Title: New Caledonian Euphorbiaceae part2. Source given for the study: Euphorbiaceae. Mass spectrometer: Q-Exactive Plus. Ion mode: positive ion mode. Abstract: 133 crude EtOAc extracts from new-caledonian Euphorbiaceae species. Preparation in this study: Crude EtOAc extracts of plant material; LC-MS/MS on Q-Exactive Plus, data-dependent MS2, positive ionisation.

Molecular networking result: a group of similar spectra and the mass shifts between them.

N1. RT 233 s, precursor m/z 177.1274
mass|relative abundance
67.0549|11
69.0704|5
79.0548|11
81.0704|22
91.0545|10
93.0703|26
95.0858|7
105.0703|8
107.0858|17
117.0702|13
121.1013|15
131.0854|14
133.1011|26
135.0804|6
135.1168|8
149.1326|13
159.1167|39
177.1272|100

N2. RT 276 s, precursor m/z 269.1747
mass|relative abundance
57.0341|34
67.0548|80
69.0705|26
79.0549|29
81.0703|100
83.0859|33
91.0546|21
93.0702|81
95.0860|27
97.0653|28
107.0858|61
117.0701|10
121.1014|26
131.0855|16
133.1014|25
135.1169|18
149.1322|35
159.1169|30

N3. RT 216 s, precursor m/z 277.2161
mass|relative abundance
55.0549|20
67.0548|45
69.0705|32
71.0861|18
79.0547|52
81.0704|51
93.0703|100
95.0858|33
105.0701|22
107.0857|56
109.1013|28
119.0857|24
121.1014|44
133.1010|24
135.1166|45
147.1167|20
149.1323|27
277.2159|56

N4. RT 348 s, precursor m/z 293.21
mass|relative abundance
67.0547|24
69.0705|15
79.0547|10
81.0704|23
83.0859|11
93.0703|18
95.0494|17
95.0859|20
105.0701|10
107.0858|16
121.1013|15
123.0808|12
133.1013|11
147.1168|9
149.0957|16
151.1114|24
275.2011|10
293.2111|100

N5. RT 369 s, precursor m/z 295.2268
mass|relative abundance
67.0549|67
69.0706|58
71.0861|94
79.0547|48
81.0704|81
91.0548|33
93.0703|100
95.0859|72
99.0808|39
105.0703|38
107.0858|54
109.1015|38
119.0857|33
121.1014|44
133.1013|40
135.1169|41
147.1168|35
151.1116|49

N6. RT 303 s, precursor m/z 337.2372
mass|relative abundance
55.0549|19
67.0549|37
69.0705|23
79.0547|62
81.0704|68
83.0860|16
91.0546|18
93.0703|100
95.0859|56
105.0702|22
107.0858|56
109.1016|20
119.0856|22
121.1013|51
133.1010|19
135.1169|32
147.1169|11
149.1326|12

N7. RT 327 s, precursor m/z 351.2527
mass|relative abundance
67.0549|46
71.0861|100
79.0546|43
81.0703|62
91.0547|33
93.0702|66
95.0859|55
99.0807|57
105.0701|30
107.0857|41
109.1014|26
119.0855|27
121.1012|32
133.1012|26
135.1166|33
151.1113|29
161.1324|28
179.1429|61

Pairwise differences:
N5 - N3: 18.0107 (+H2O)
N7 - N5: 56.0259 (+C3H4O)
N6 - N3: 60.0212 (+C2H4O2)
N4 - N3: 15.9939 (+O)
N6 - N2: 68.0626 (+C5H8)
N2 - N1: 92.0472 (+C3H8O3)

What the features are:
N5: [M+H]+ of FA 18:3;O, C18H30O3; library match, given at the level the spectrum supports.
N3: Lipid FA 18:4 (C18H28O2, [M+H]+), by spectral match.
N7: C21H34O4, [M+H]+: 10-Gingerol or an isomer (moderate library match). OC(CCCCCCCCC)CC(=O)CCc1ccc(O)c(OC)c1 Branching and double-bond position are not determined by this spectrum.
N6: [M+H-H2O]+ of Prostaglandin H1 (C20H34O5); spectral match. CCCCCC(O)C=CC1C2CC(OO2)C1CCCCCCC(=O)O
N4: N3 +O, so C18H28O3 as [M+H]+; structure inferred from the neighbour only. Reads as an extra oxygen (hydroxylated or oxidized form).
N2: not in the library; C15H25O4+, related to N6 by -C5H8.
N1: [M+H-2H2O]+, C12H20O3, C(=O)(O)CC1CCC(=O)C1CCCCC, Dihydrojasmonic Acid [level 2]
